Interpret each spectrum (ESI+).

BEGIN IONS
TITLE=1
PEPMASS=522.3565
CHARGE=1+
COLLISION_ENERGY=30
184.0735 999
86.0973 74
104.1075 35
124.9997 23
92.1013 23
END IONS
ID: Fragments are those of a lysophosphatidylcholine. Mass fits LPC 18:1, C26H52NO7P, as [M+H]+. Elutes at 1.5 min.
Annotated peaks: 184.0735 = C5H15NO4P+; 86.0973 = C5H12N+

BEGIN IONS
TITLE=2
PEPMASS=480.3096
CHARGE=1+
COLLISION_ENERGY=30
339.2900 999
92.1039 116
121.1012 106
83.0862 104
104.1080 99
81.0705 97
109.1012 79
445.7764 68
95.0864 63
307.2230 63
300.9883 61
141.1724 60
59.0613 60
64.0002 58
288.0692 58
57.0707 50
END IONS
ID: Lipid: LPE 18:1 (C23H46NO7P, [M+H]+). Elutes at 1.6 min.
Annotated peaks: 339.2900 = C21H39O3+ (C2H8NO4P lost); 121.1012 = C9H13+; 109.1012 = C8H13+; 95.0864 = C7H11+; 83.0862 = C6H11+; 81.0705 = C6H9+; 57.0707 = C4H9+

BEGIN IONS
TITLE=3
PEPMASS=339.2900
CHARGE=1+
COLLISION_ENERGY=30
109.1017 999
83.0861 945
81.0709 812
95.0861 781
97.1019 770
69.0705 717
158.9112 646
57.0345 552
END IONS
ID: Ion formula C21H39O3+; adduct and structure open. Elutes at 1.6 min.
Annotated peaks: 109.1017 = C8H13+; 97.1019 = C7H13+; 95.0861 = C7H11+; 83.0861 = C6H11+; 81.0709 = C6H9+; 69.0705 = C5H9+; 57.0345 = C3H5O+

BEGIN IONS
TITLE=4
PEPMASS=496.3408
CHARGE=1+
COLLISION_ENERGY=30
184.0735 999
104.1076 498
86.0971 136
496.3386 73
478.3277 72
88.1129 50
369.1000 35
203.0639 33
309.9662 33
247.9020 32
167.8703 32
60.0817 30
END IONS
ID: Level 3: LPC 16:0 | C24H50NO7P | [M+H]+. Elutes at 1.6 min.
Annotated peaks: 496.3386 = C24H51NO7P+ precursor; 184.0735 = C5H15NO4P+; 104.1076 = C5H14NO+; 88.1129 = C5H14N+; 86.0971 = C5H12N+

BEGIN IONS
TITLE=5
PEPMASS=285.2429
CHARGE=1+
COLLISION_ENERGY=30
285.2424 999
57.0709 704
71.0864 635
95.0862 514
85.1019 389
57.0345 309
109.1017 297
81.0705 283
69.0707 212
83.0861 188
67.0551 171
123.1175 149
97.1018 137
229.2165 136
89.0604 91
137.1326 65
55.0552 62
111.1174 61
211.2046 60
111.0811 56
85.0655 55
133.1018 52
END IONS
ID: Ion formula C17H33O3+; adduct and structure open. Class: Glycerolipids. Elutes at 1.6 min.
Annotated peaks: 285.2424 = C17H33O3+ precursor; 229.2165 = C14H29O2+ (C3H4O lost); 137.1326 = C10H17+ (C7H16O3 lost); 133.1018 = C10H13+ (C7H20O3 lost); 123.1175 = C9H15+ (C8H18O3 lost); 111.1174 = C8H15+ (C9H18O3 lost); 111.0811 = C7H11O+ (C10H22O2 lost); 109.1017 = C8H13+ (C9H20O3 lost); 97.1018 = C7H13+ (C10H20O3 lost); 95.0862 = C7H11+ (C10H22O3 lost); 85.1019 = C6H13+; 85.0655 = C5H9O+; 83.0861 = C6H11+; 81.0705 = C6H9+; 71.0864 = C5H11+; 69.0707 = C5H9+; 67.0551 = C5H7+; 57.0709 = C4H9+; 57.0345 = C3H5O+; 55.0552 = C4H7+

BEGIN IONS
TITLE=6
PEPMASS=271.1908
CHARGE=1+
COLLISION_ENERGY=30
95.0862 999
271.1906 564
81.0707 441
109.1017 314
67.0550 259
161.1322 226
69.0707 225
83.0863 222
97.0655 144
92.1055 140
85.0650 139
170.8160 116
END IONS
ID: Ion formula C15H27O4+; adduct and structure open. Elutes at 1.6 min.
Annotated peaks: 271.1906 = C15H27O4+ precursor; 109.1017 = C8H13+ (C7H14O4 lost); 97.0655 = C6H9O+ (C9H18O3 lost); 95.0862 = C7H11+ (C8H16O4 lost); 85.0650 = C5H9O+ (C10H18O3 lost); 83.0863 = C6H11+ (C9H16O4 lost); 81.0707 = C6H9+ (C9H18O4 lost); 69.0707 = C5H9+; 67.0550 = C5H7+

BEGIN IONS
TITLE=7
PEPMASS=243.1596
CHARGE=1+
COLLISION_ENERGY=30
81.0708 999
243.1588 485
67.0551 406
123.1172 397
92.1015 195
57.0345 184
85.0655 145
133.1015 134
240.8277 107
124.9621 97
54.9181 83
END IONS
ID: Ion formula C13H23O4+; adduct and structure open. Elutes at 1.6 min.
Annotated peaks: 243.1588 = C13H23O4+ precursor; 133.1015 = C10H13+ (C3H10O4 lost); 123.1172 = C9H15+ (C4H8O4 lost); 85.0655 = C5H9O+ (C8H14O3 lost); 81.0708 = C6H9+ (C7H14O4 lost); 67.0551 = C5H7+ (C8H16O4 lost); 57.0345 = C3H5O+ (C10H18O3 lost)
Ranked candidates for C13H22O4 [M+H]+: 8% O=C(CCCCCCCC1CO1)OCC1CO1 (in silico); 92% not listed

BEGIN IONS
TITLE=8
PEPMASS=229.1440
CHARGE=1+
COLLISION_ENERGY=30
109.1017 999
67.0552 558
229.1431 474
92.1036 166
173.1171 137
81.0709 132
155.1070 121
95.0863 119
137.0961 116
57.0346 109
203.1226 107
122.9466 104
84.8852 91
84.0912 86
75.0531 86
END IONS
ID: Ion C12H21O4+, likely [M+H]+ of C12H20O4; structure open. Elutes at 1.7 min.
Annotated peaks: 229.1431 = C12H21O4+ precursor; 155.1070 = C9H15O2+ (C3H6O2 lost); 137.0961 = C9H13O+ (C3H8O3 lost); 109.1017 = C8H13+ (C4H8O4 lost); 95.0863 = C7H11+ (C5H10O4 lost); 81.0709 = C6H9+ (C6H12O4 lost); 67.0552 = C5H7+ (C7H14O4 lost); 57.0346 = C3H5O+ (C9H16O3 lost)

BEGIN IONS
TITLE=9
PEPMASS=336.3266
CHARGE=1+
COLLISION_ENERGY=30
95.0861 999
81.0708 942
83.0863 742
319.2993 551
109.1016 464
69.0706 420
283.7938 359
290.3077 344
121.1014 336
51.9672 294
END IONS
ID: Ion formula C22H42NO+; adduct and structure open. Elutes at 1.7 min.
Annotated peaks: 121.1014 = C9H13+; 109.1016 = C8H13+; 95.0861 = C7H11+; 83.0863 = C6H11+; 81.0708 = C6H9+; 69.0706 = C5H9+

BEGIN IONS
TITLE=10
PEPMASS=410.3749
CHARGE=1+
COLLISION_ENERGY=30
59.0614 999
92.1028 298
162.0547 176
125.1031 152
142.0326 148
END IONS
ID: Unknown. Elutes at 1.7 min.

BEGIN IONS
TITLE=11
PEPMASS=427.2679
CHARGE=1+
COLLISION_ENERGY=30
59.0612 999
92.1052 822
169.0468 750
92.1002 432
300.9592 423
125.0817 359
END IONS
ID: No confident match or formula. Elutes at 1.8 min.

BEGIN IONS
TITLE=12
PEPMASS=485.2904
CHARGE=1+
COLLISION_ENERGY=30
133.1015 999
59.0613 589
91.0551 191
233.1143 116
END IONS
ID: [M+H]+ of C29H40O6: CCCc1ccc(C2OC(C(O)CO)C3OC(c4ccc(CCC)cc4)OC(CCC)C3O2)cc1. Elutes at 1.8 min.
Annotated peaks: 133.1015 = C10H13+; 91.0551 = C7H7+ benzyl/tropylium
Ranked candidates for C29H40O6 [M+H]+: 100% CCCc1ccc(C2OC(C(O)CO)C3OC(c4ccc(CCC)cc4)OC(CCC)C3O2)cc1; 0% not listed

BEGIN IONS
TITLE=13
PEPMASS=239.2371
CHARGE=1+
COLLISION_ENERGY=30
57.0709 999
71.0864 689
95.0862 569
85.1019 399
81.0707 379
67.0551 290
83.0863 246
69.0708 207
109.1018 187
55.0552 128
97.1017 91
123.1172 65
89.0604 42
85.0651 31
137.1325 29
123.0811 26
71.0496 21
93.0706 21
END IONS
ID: Ion formula C16H31O+; adduct and structure open. Class: Fatty Acyls. Elutes at 1.9 min.
Annotated peaks: 123.1172 = C9H15+ (C7H16O lost); 109.1018 = C8H13+ (C8H18O lost); 97.1017 = C7H13+ (C9H18O lost); 95.0862 = C7H11+ (C9H20O lost); 85.1019 = C6H13+ (C10H18O lost); 83.0863 = C6H11+ (C10H20O lost); 81.0707 = C6H9+ (C10H22O lost); 71.0864 = C5H11+ (C11H20O lost); 69.0708 = C5H9+ (C11H22O lost); 67.0551 = C5H7+ (C11H24O lost); 57.0709 = C4H9+ (C12H22O lost); 55.0552 = C4H7+ (C12H24O lost)

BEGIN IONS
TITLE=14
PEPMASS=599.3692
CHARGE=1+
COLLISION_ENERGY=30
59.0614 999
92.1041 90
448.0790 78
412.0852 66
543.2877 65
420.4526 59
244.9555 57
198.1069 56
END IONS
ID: Not annotated. Elutes at 1.9 min.

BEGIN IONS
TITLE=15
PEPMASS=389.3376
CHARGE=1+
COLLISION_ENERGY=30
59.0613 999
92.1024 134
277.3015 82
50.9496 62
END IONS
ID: Ion formula C21H45N2O4+; adduct and structure open. This ion alone may not settle the call. Elutes at 1.9 min.
Annotated peaks: 59.0613 = C2H7N2+

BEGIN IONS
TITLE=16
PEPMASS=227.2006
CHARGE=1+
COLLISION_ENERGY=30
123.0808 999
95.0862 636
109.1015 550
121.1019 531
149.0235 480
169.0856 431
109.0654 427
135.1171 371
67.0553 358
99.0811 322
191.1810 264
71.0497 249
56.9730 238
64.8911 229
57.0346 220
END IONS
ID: Ion formula C14H27O2+; adduct and structure open. Elutes at 2.0 min.
Annotated peaks: 191.1810 = C14H23+ (2 H2O lost); 123.0808 = C8H11O+ (C6H16O lost); 121.1019 = C9H13+ (C5H14O2 lost); 109.1015 = C8H13+ (C6H14O2 lost); 109.0654 = C7H9O+ (C7H18O lost); 99.0811 = C6H11O+ (C8H16O lost); 95.0862 = C7H11+ (C7H16O2 lost); 71.0497 = C4H7O+ (C10H20O lost); 67.0553 = C5H7+ (C9H20O2 lost); 57.0346 = C3H5O+ (C11H22O lost)

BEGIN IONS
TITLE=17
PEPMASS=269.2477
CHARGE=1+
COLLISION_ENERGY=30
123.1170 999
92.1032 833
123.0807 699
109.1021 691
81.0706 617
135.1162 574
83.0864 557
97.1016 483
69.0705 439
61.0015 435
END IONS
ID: Ion formula C17H33O2+; adduct and structure open. Elutes at 2.0 min.
Annotated peaks: 123.1170 = C9H15+ (C8H18O2 lost); 123.0807 = C8H11O+ (C9H22O lost); 109.1021 = C8H13+ (C9H20O2 lost); 97.1016 = C7H13+ (C10H20O2 lost); 83.0864 = C6H11+ (C11H22O2 lost); 81.0706 = C6H9+ (C11H24O2 lost); 69.0705 = C5H9+

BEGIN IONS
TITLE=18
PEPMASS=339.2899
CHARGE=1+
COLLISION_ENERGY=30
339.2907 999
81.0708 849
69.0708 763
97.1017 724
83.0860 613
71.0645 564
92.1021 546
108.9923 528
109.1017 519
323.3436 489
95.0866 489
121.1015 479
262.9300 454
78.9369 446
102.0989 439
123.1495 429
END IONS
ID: Ion formula C21H39O3+; adduct and structure open. Elutes at 2.0 min.
Annotated peaks: 339.2907 = C21H39O3+ precursor; 121.1015 = C9H13+; 109.1017 = C8H13+; 97.1017 = C7H13+; 95.0866 = C7H11+; 83.0860 = C6H11+; 81.0708 = C6H9+; 69.0708 = C5H9+
Ranked candidates for C21H38O3 [M+H]+: 16% Glycidyl oleate, CCCCCCCCC=CCCCCCCCC(=O)OCC1CO1; 84% not listed

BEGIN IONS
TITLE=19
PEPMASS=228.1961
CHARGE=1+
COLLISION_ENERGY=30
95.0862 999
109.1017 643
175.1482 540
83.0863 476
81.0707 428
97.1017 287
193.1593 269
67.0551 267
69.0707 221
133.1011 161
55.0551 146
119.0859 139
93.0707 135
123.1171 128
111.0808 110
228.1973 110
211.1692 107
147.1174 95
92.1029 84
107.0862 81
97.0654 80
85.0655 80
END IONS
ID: Ion formula C13H26NO2+; adduct and structure open. Class: Fatty Acyls. Elutes at 2.1 min.
Annotated peaks: 228.1973 = C13H26NO2+ precursor; 193.1593 = C13H21O+ (H2O + NH3 lost); 175.1482 = C13H19+ (2 H2O + NH3 lost); 147.1174 = C11H15+ (C2H11NO2 lost); 133.1011 = C10H13+ (C3H13NO2 lost); 123.1171 = C9H15+ (C4H11NO2 lost); 119.0859 = C9H11+ (C4H15NO2 lost); 111.0808 = C7H11O+ (C6H15NO lost); 109.1017 = C8H13+ (C5H13NO2 lost); 107.0862 = C8H11+ (C5H15NO2 lost); 97.1017 = C7H13+ (C6H13NO2 lost); 97.0654 = C6H9O+ (C7H17NO lost); 95.0862 = C7H11+ (C6H15NO2 lost); 93.0707 = C7H9+ (C6H17NO2 lost); 85.0655 = C5H9O+ (C8H17NO lost); 83.0863 = C6H11+ (C7H15NO2 lost); 81.0707 = C6H9+ (C7H17NO2 lost); 69.0707 = C5H9+ (C8H17NO2 lost); 67.0551 = C5H7+ (C8H19NO2 lost); 55.0551 = C4H7+ (C9H19NO2 lost)

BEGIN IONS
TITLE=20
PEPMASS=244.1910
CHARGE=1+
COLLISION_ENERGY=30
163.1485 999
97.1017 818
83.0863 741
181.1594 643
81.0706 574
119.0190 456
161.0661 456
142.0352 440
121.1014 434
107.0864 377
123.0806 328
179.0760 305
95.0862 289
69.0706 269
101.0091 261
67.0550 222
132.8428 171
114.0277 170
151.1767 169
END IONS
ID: Ion formula C13H26NO3+; adduct and structure open. Elutes at 2.1 min.
Annotated peaks: 181.1594 = C12H21O+ (CH5NO2 lost); 163.1485 = C12H19+ (CH7NO3 lost); 123.0806 = C8H11O+ (C5H15NO2 lost); 121.1014 = C9H13+ (C4H13NO3 lost); 107.0864 = C8H11+ (C5H15NO3 lost); 97.1017 = C7H13+ (C6H13NO3 lost); 95.0862 = C7H11+ (C6H15NO3 lost); 83.0863 = C6H11+ (C7H15NO3 lost); 81.0706 = C6H9+ (C7H17NO3 lost); 69.0706 = C5H9+ (C8H17NO3 lost); 67.0550 = C5H7+ (C8H19NO3 lost)

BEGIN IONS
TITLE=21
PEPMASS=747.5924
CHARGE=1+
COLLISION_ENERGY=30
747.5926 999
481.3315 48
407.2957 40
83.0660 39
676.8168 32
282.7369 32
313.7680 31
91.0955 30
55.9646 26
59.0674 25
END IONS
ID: Unassigned. Elutes at 2.2 min.

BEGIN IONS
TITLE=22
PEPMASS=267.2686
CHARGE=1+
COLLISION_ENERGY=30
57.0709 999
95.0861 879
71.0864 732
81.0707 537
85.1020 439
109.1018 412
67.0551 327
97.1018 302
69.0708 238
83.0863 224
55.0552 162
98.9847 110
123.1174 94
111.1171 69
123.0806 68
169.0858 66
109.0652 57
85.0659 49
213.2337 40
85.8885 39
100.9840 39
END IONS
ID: Ion formula C18H35O+; adduct and structure open. Class: Fatty Acyls. Elutes at 2.2 min.
Annotated peaks: 123.1174 = C9H15+ (C9H20O lost); 111.1171 = C8H15+ (C10H20O lost); 109.1018 = C8H13+ (C10H22O lost); 97.1018 = C7H13+ (C11H22O lost); 95.0861 = C7H11+ (C11H24O lost); 85.1020 = C6H13+ (C12H22O lost); 85.0659 = C5H9O+ (C13H26 lost); 83.0863 = C6H11+ (C12H24O lost); 81.0707 = C6H9+ (C12H26O lost); 71.0864 = C5H11+ (C13H24O lost); 69.0708 = C5H9+ (C13H26O lost); 67.0551 = C5H7+; 57.0709 = C4H9+; 55.0552 = C4H7+

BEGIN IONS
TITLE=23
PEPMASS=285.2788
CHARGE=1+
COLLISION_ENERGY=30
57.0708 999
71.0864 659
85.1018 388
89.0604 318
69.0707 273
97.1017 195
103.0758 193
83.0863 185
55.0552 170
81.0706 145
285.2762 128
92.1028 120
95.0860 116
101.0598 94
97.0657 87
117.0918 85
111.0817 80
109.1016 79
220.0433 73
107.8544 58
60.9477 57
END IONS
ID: Ion formula C18H37O2+; adduct and structure open. Class: Fatty Acyls. Elutes at 2.2 min.
Annotated peaks: 117.0918 = C6H13O2+ (C12H24 lost); 111.0817 = C7H11O+ (C11H26O lost); 109.1016 = C8H13+ (C10H24O2 lost); 103.0758 = C5H11O2+ (C13H26 lost); 101.0598 = C5H9O2+ (C13H28 lost); 97.1017 = C7H13+ (C11H24O2 lost); 97.0657 = C6H9O+ (C12H28O lost); 95.0860 = C7H11+ (C11H26O2 lost); 85.1018 = C6H13+; 83.0863 = C6H11+; 81.0706 = C6H9+; 71.0864 = C5H11+; 69.0707 = C5H9+; 57.0708 = C4H9+; 55.0552 = C4H7+

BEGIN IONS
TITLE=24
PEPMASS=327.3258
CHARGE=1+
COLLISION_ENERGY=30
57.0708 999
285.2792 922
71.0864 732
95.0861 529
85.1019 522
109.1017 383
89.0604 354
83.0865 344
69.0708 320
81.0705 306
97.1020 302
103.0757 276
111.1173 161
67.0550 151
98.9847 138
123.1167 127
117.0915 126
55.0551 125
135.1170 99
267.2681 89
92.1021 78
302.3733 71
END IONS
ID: Ion C21H43O2+, likely [M+H]+ of C21H42O2; structure open. Class: Fatty Acyls. Elutes at 2.2 min.
Annotated peaks: 285.2792 = C18H37O2+ (C3H6 lost); 135.1170 = C10H15+ (C11H28O2 lost); 123.1167 = C9H15+; 117.0915 = C6H13O2+; 111.1173 = C8H15+; 109.1017 = C8H13+; 103.0757 = C5H11O2+; 97.1020 = C7H13+; 95.0861 = C7H11+; 85.1019 = C6H13+; 83.0865 = C6H11+; 81.0705 = C6H9+; 71.0864 = C5H11+; 69.0708 = C5H9+; 67.0550 = C5H7+; 57.0708 = C4H9+; 55.0551 = C4H7+

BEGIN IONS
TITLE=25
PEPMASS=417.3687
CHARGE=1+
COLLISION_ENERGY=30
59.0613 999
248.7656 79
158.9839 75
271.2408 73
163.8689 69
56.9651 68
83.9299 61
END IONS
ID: Ion formula C23H49N2O4+; adduct and structure open. This ion alone may not settle the call. Elutes at 2.2 min.
Annotated peaks: 59.0613 = C2H7N2+

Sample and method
Species: Homo sapiens
Acquired on: Thermo Q Exactive Orbitrap
Extract: methanol
Method: positive ion mode, C18 reversed phase
Material: melanoma cells
Strain: A375
Sample: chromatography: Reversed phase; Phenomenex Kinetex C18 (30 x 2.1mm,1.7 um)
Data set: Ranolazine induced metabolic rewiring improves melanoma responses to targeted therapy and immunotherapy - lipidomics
